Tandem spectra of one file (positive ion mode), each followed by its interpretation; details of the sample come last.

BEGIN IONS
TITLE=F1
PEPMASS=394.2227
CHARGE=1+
359.185 100 C21H27O5+
377.197 96 C21H29O6+
376.285 66
96.081 62
331.191 56 C20H27O4+
341.175 53 C21H25O4+
313.180 51 C20H25O3+
377.158 42
94.065 41
345.170 37 C20H25O5+
93.070 31 C7H9+
317.175 30 C19H25O4+
121.101 30 C9H13+
299.165 30 C19H23O3+
359.147 29
327.160 28 C20H23O4+
285.185 26 C19H25O2+
257.154 24 C17H21O2+
205.122 24 C13H17O2+
331.154 24 C19H23O5+
358.273 23
295.170 22 C20H23O2+
145.101 22 C11H13+
271.168 22
81.070 21 C6H9+
171.117 21 C13H15+
159.117 20 C12H15+
95.086 20 C7H11+
119.086 19 C9H11+
107.086 18 C8H11+
157.101 18 C12H13+
187.112 18 C13H15O+
239.144 18
131.086 18 C10H11+
121.065 18 C8H9O+
165.091 17 C10H13O2+
END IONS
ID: The ion is C21H32NO6+. Observed at 8.0 min.

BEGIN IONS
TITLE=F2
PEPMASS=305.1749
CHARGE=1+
305.175 100 C18H25O4+ (precursor)
287.164 38 C18H23O3+
245.154 20 C16H21O2+
259.170 18 C17H23O2+
109.065 15 C7H9O+
269.154 15 C18H21O2+
227.143 14 C16H19O+
203.107 14 C13H15O2+
157.101 13 C12H13+
159.117 13 C12H15+
187.112 13 C13H15O+
247.133 12 C15H19O3+
107.085 12 C8H11+
145.101 12 C11H13+
199.149 12
119.086 12 C9H11+
185.133 12 C14H17+
135.080 12 C9H11O+
171.117 11 C13H15+
241.159 11 C17H21O+
205.123 11
201.127 11 C14H17O+
161.096 11 C11H13O+
245.117 11 C15H17O3+
133.101 11 C10H13+
121.101 10 C9H13+
203.143 10 C14H19O+
151.075 10 C9H11O2+
175.112 10 C12H15O+
95.086 9 C7H11+
123.080 9 C8H11O+
81.070 9 C6H9+
189.091 9 C12H13O2+
149.097 9 C10H13O+
105.070 9 C8H9+
287.129 9
END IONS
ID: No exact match. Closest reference: parthenolide, C=C1C(=O)OC2C1CCC(C)=CCCC1(C)OC21 ([M+H]+ 249.1485), shifted by +56.0262 (+C3H4O). (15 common, 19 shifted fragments) Likely C18H24O4, observed as [M+H]+. The scaffold is a hypothesis. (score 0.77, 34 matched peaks). Observed at 8.1 min.

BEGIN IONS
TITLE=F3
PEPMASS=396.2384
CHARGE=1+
165.091 100 C10H13O2+
361.164 86
83.049 83 C5H7O+
361.202 79 C21H29O5+
379.174 67
333.170 63 C19H25O5+
257.154 54
107.086 54 C8H11+
121.101 52 C9H13+
95.049 50 C6H7O+
95.086 48 C7H11+
379.213 46
163.112 42 C11H15O+
275.165 42 C17H23O3+
343.191 40 C21H27O4+
315.159 40 C19H23O4+
315.196 39 C20H27O3+
145.101 38 C11H13+
123.081 38 C8H11O+
347.149 37
175.112 36 C12H15O+
229.160 36 C16H21O+
137.096 34 C9H13O+
139.112 33 C9H15O+
319.154 33 C18H23O5+
287.164 33 C18H23O3+
215.143 32 C15H19O+
109.101 31 C8H13+
161.096 31 C11H13O+
119.086 31 C9H11+
301.180 30 C19H25O3+
81.070 30 C6H9+
115.075 30 C6H11O2+
157.101 29 C12H13+
205.122 29 C13H17O2+
293.176 28 C17H25O4+
END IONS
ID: Ion C21H34NO6+, likely [M+NH4]+ of C21H30O6; structure open. Observed at 8.1 min.

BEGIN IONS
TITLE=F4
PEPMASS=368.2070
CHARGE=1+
157.122 100 C9H17O2+
333.170 86 C19H25O5+
351.180 82 C19H27O6+
182.118 56 C10H16NO2+
155.107 52 C9H15O2+
305.175 52 C18H25O4+
122.097 48
333.207 44
116.071 42
192.102 39 C11H14NO2+
273.149 39 C17H21O3+
319.154 39 C18H23O5+
287.164 36 C18H23O3+
109.065 35 C7H9O+
315.196 32
164.107 30 C10H14NO+
315.159 30 C19H23O4+
224.129 29 C12H18NO3+
95.086 27 C7H11+
81.070 26 C6H9+
291.159 26 C17H23O4+
255.138 25 C17H19O2+
245.154 24 C16H21O2+
105.070 24 C8H9+
150.091 23 C9H12NO+
319.191 23
231.138 23 C15H19O2+
351.218 23
301.144 22 C18H21O4+
107.086 21 C8H11+
227.144 21 C16H19O+
97.065 20 C6H9O+
151.076 20 C9H11O2+
123.081 20 C8H11O+
109.101 20 C8H13+
133.101 19 C10H13+
END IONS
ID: The ion is C19H30NO6+. Observed at 8.1 min.

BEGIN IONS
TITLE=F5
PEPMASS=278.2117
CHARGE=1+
260.201 100 C17H26NO+
278.212 77 C17H28NO2+ (precursor)
218.191 66 C15H24N+
219.175 16 C15H23O+
201.164 7 C15H21+
107.086 4
135.117 3
121.101 3
161.132 2
145.101 2
243.139 2
261.149 2
95.086 2
109.101 2
END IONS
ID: The ion is C17H28NO2+. Observed at 8.2 min.

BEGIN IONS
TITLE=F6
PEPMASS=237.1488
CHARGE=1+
237.149 100 C14H21O3+ (precursor)
195.138 69 C12H19O2+
179.107 67 C11H15O2+
177.128 36 C12H17O+
149.133 35 C11H17+
219.138 33 C14H19O2+
107.086 30 C8H11+
83.049 28 C5H7O+
159.117 25 C12H15+
109.101 25 C8H13+
161.096 24 C11H13O+
83.086 23 C6H11+
111.044 23 C6H7O2+
121.101 23 C9H13+
191.143 18 C13H19O+
137.096 18 C9H13O+
133.101 17 C10H13+
95.086 16 C7H11+
153.091 16 C9H13O2+
93.070 15 C7H9+
173.133 12 C13H17+
135.081 12 C9H11O+
119.086 10 C9H11+
109.065 10 C7H9O+
139.076 10 C8H11O2+
125.096 10 C8H13O+
131.086 9 C10H11+
113.096 9 C7H13O+
111.117 9 C8H15+
97.065 9 C6H9O+
105.070 9 C8H9+
177.092 8 C11H13O2+
201.128 8 C14H17O+
111.081 8 C7H11O+
135.117 8 C10H15+
127.076 8 C7H11O2+
END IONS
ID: Ion C14H21O3+, likely [M+H]+ of C14H20O3; structure open. Observed at 8.2 min.

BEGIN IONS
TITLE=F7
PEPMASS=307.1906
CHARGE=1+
155.107 100 C9H15O2+
113.096 52 C7H13O+
289.180 47 C18H25O3+
307.191 44 C18H27O4+ (precursor)
97.065 31 C6H9O+
243.175 28 C17H23O+
271.170 26 C18H23O2+
261.185 26 C17H25O2+
95.086 24 C7H11+
189.128 22 C13H17O+
245.190 22 C17H25O+
247.133 20 C15H19O3+
107.086 20 C8H11+
159.117 19 C12H15+
175.112 18 C12H15O+
187.112 18 C13H15O+
119.086 17 C9H11+
133.101 16 C10H13+
205.123 15 C13H17O2+
289.144 15
249.149 15 C15H21O3+
231.139 15 C15H19O2+
203.144 15 C14H19O+
229.123 14 C15H17O2+
191.107 13 C12H15O2+
111.080 13 C7H11O+
121.101 13 C9H13+
109.065 13 C7H9O+
145.101 13 C11H13+
173.132 13 C13H17+
247.169 13 C16H23O2+
229.158 13 C16H21O+
135.080 12 C9H11O+
161.096 12 C11H13O+
201.128 12 C14H17O+
173.096 11 C12H13O+
END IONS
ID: The ion is C18H27O4+. Observed at 8.2 min.

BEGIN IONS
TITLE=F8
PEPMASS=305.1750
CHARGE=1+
305.175 100 C18H25O4+ (precursor)
287.164 47 C18H23O3+
203.107 27 C13H15O2+
245.154 23 C16H21O2+
259.169 18 C17H23O2+
177.091 18 C11H13O2+
269.153 17 C18H21O2+
107.086 17 C8H11+
159.117 16 C12H15+
273.161 16
149.096 15 C10H13O+
109.065 14 C7H9O+
227.143 14 C16H19O+
241.159 14 C17H21O+
133.101 14 C10H13+
189.128 14 C13H17O+
151.076 13 C9H11O2+
157.102 13 C12H13+
109.101 13 C8H13+
247.133 13 C15H19O3+
245.117 13 C15H17O3+
145.101 13 C11H13+
161.097 12 C11H13O+
123.081 12 C8H11O+
119.086 12 C9H11+
81.070 11 C6H9+
121.101 11 C9H13+
199.148 11
135.081 11 C9H11O+
171.117 11 C13H15+
175.112 10 C12H15O+
95.086 10 C7H11+
287.128 10
187.112 10 C13H15O+
185.133 10 C14H17+
227.108 10 C15H15O2+
END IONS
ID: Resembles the [M+H]+ spectrum of parthenolide (C=C1C(=O)OC2C1CCC(C)=CCCC1(C)OC21, m/z 249.1485); the precursor differs by +C3H4O. 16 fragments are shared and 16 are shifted. Likely C18H24O4, observed as [M+H]+. Treat the relationship as a lead only. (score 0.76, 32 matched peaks) May be an in-source fragment of F4. Observed at 8.2 min.

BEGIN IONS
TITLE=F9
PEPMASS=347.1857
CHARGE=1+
347.185 100 C20H27O5+ (precursor)
329.175 58 C20H25O4+
107.086 26 C8H11+
287.164 25 C18H23O3+
283.169 22 C19H23O2+
269.154 21 C18H21O2+
135.081 21 C9H11O+
301.180 21 C19H25O3+
119.086 19 C9H11+
105.070 19 C8H9+
121.101 17 C9H13+
81.070 17 C6H9+
95.086 16 C7H11+
157.101 16 C12H13+
311.165 16 C20H23O3+
145.101 15 C11H13+
171.117 15 C13H15+
159.117 14 C12H15+
205.122 14 C13H17O2+
203.107 13 C13H15O2+
93.070 13 C7H9+
131.085 13 C10H11+
227.143 12 C16H19O+
149.097 12 C10H13O+
147.117 12 C11H15+
177.091 12 C11H13O2+
109.065 12 C7H9O+
123.081 12 C8H11O+
227.107 11 C15H15O2+
263.128 11 C15H19O4+
99.044 11 C5H7O2+
329.141 11
330.177 11
121.065 11 C8H9O+
133.101 11 C10H13+
165.091 11 C10H13O2+
END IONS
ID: The ion is C20H27O5+. Observed at 8.2 min.

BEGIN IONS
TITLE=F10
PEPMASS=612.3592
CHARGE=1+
99.044 100 C5H7O2+
89.060 38 C4H9O2+
133.086 12 C6H13O3+
401.217 11
177.113 10 C8H17O4+
184.074 8
99.081 8 C6H11O+
347.206 8 C17H31O7+
81.070 8 C6H9+
87.044 6 C4H7O2+
143.070 5 C7H11O3+
231.122 5 C11H19O5+
104.107 5
163.052 3
95.049 3
109.065 3
107.085 3
133.102 2
83.086 2
195.123 2
155.106 2
145.101 2
119.086 2
93.070 2
159.118 2
END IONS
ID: Ion C28H54NO13+, likely [M+NH4]+ of C28H50O13; structure open. Observed at 8.2 min.

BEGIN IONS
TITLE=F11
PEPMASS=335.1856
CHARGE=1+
155.107 100 C9H15O2+
113.096 47 C7H13O+
303.159 36 C18H23O4+
335.185 29 C19H27O5+ (precursor)
97.065 23 C6H9O+
95.086 16 C7H11+
317.175 10 C19H25O4+
135.081 7 C9H11O+
271.169 6 C18H23O2+
119.086 6 C9H11+
247.097 5 C14H15O4+
93.070 5 C7H9+
299.165 5 C19H23O3+
109.101 5 C8H13+
257.154 5 C17H21O2+
137.096 5 C9H13O+
107.086 5 C8H11+
121.101 5 C9H13+
157.101 5 C12H13+
131.086 5 C10H11+
289.180 5 C18H25O3+
123.081 5 C8H11O+
243.138 5 C16H19O2+
215.143 5 C15H19O+
285.149 4 C18H21O3+
275.165 4 C17H23O3+
109.065 4 C7H9O+
145.101 4 C11H13+
177.091 4 C11H13O2+
133.101 4 C10H13+
151.075 4 C9H11O2+
161.096 4
173.132 4
147.080 4
159.117 4
171.117 4
END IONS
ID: The ion is C19H27O5+. Observed at 8.2 min.

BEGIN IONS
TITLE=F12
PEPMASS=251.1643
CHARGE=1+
251.165 100 C15H23O3+ (precursor)
175.112 26 C12H15O+
205.159 19 C14H21O+
147.117 18 C11H15+
233.154 16 C15H21O2+
215.143 12 C15H19O+
157.101 9 C12H13+
197.133 9 C15H17+
187.148 7 C14H19+
145.101 7 C11H13+
233.118 7
191.107 7 C12H15O2+
163.112 5 C11H15O+
205.123 5 C13H17O2+
191.143 4 C13H19O+
173.133 4 C13H17+
105.070 4 C8H9+
149.096 3 C10H13O+
119.086 3 C9H11+
121.101 3 C9H13+
173.097 3 C12H13O+
131.086 3 C10H11+
107.086 3 C8H11+
133.101 2 C10H13+
177.091 2 C11H13O2+
189.164 2 C14H21+
123.080 2 C8H11O+
109.101 2 C8H13+
93.070 2 C7H9+
159.117 2 C12H15+
135.081 2 C9H11O+
109.065 2 C7H9O+
81.070 2 C6H9+
159.081 2
95.086 2 C7H11+
135.117 1 C10H15+
END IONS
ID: Ion C15H23O3+, likely [M+H]+ of C15H22O3; structure open. Observed at 8.2 min.

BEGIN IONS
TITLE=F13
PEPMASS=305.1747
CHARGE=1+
305.175 100 C18H25O4+ (precursor)
151.076 99 C9H11O2+
109.065 78 C7H9O+
287.164 60 C18H23O3+
259.169 28 C17H23O2+
245.153 26 C16H21O2+
269.154 25 C18H21O2+
213.091 24
159.117 21 C12H15+
203.107 20 C13H15O2+
107.086 20 C8H11+
119.086 19 C9H11+
157.101 18 C12H13+
171.117 18 C13H15+
149.096 17 C10H13O+
163.076 17 C10H11O2+
145.102 16 C11H13+
133.101 16 C10H13+
95.086 15 C7H11+
93.070 15 C7H9+
227.143 15 C16H19O+
121.101 15 C9H13+
185.133 15 C14H17+
205.123 15 C13H17O2+
247.133 15 C15H19O3+
187.112 15 C13H15O+
241.159 14 C17H21O+
161.096 14 C11H13O+
81.070 13 C6H9+
143.086 13 C11H11+
287.129 13
175.112 13 C12H15O+
201.127 13 C14H17O+
231.102 13 C14H15O3+
151.112 12 C10H15O+
125.096 12 C8H13O+
END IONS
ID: The ion is C18H25O4+. Observed at 8.3 min.

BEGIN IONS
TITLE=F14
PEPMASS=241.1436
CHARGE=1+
121.101 100 C9H13+
135.117 95 C10H15+
241.143 69 C13H21O4+ (precursor)
205.123 59 C13H17O2+
163.112 49 C11H15O+
223.133 40 C13H19O3+
125.096 39 C8H13O+
181.123 33 C11H17O2+
107.086 29 C8H11+
177.128 24 C12H17O+
119.086 17 C9H11+
145.101 16 C11H13+
159.117 14 C12H15+
165.091 13 C10H13O2+
95.086 13 C7H11+
123.081 12 C8H11O+
93.070 12 C7H9+
109.101 11 C8H13+
161.096 10 C11H13O+
153.128 10 C10H17O+
133.101 9 C10H13+
195.138 7 C12H19O2+
167.070 7 C9H11O3+
81.070 7 C6H9+
105.070 7 C8H9+
153.091 6 C9H13O2+
139.075 5 C8H11O2+
179.107 5 C11H15O2+
135.081 5 C9H11O+
97.065 5 C6H9O+
149.096 4 C10H13O+
99.044 4 C5H7O2+
169.087 4 C9H13O3+
137.096 4 C9H13O+
121.065 4
79.055 4
END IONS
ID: The ion is C13H21O4+. Observed at 8.3 min.

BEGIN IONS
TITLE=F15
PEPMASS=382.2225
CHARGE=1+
347.186 100 C20H27O5+
365.196 78 C20H29O6+
301.180 49 C19H25O3+
319.191 47 C19H27O4+
329.176 45
287.164 41 C18H23O3+
333.170 36 C19H25O5+
315.159 29 C19H23O4+
107.086 28 C8H11+
305.175 25 C18H25O4+
83.049 24 C5H7O+
125.096 23 C8H13O+
365.158 23
273.184 21 C18H25O2+
269.154 21 C18H21O2+
283.172 21
119.086 20 C9H11+
95.086 19 C7H11+
259.169 19 C17H23O2+
241.159 17 C17H21O+
159.117 17 C12H15+
133.101 17 C10H13+
155.107 17 C9H15O2+
319.154 17 C18H23O5+
109.101 16 C8H13+
121.102 16 C9H13+
149.096 15 C10H13O+
250.181 15 C15H24NO2+
382.221 15 C20H32NO6+ (precursor)
203.107 15 C13H15O2+
165.091 15 C10H13O2+
81.070 15 C6H9+
145.101 15 C11H13+
93.070 14 C7H9+
135.081 14 C9H11O+
171.117 14 C13H15+
END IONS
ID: Ion C20H32NO6+, likely [M+NH4]+ of C20H28O6; structure open. Observed at 8.3 min.

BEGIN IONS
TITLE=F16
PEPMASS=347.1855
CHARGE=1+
347.185 100 C20H27O5+ (precursor)
329.175 42 C20H25O4+
297.122 29
287.164 21 C18H23O3+
107.086 18 C8H11+
269.154 18 C18H21O2+
301.181 18 C19H25O3+
283.170 16 C19H23O2+
95.086 16 C7H11+
109.101 15 C8H13+
311.164 14 C20H23O3+
157.101 14 C12H13+
119.086 14 C9H11+
135.081 14 C9H11O+
297.154 13
81.070 13 C6H9+
149.060 13 C9H9O2+
93.070 13 C7H9+
162.055 13
191.071 12 C11H11O3+
105.070 12 C8H9+
145.101 12 C11H13+
95.049 12 C6H7O+
187.112 12 C13H15O+
185.096 12 C13H13O+
159.118 12 C12H15+
121.101 11 C9H13+
109.065 11 C7H9O+
173.097 11 C12H13O+
149.096 11 C10H13O+
171.117 11 C13H15+
161.096 11 C11H13O+
133.101 11 C10H13+
315.160 11
137.096 10 C9H13O+
273.149 10 C17H21O3+
END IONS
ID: The ion is C20H27O5+. Observed at 8.4 min.

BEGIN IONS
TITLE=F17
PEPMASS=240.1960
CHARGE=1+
95.086 100 C7H11+
81.070 57 C6H9+
121.101 35 C9H13+
223.170 27 C14H23O2+
109.101 27 C8H13+
187.148 25 C14H19+
240.196 17 C14H26NO2+ (precursor)
107.086 17 C8H11+
93.070 15 C7H9+
177.164 12 C13H21+
135.117 12 C10H15+
83.086 11 C6H11+
79.055 10 C6H7+
131.086 9 C10H11+
145.101 8 C11H13+
205.159 7 C14H21O+
97.101 7 C7H13+
149.133 6 C11H17+
119.086 6 C9H11+
163.148 5 C12H19+
105.070 5 C8H9+
91.054 5 C7H7+
123.081 4 C8H11O+
175.149 4 C13H19+
97.065 4 C6H9O+
161.133 4
159.117 3
149.096 3
111.081 3
100.112 3
123.117 3
177.128 3
222.186 3
85.065 2
141.091 2
167.107 2
END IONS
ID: The ion is C14H26NO2+. Observed at 8.4 min.

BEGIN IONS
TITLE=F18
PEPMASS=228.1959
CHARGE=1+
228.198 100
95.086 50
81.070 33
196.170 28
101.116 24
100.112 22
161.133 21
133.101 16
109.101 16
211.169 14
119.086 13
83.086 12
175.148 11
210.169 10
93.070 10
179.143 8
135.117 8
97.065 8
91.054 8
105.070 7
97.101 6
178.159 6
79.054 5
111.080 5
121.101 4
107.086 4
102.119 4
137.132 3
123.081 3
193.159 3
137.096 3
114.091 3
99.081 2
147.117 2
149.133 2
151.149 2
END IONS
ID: Unknown. Observed at 8.4 min.

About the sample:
Source given for the study: Ocean Environmental Samples
Acquired on: Q Exactive
Study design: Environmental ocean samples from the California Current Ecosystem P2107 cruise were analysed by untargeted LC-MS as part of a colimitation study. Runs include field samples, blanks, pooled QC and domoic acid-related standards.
Method: Q Exactive
Dataset: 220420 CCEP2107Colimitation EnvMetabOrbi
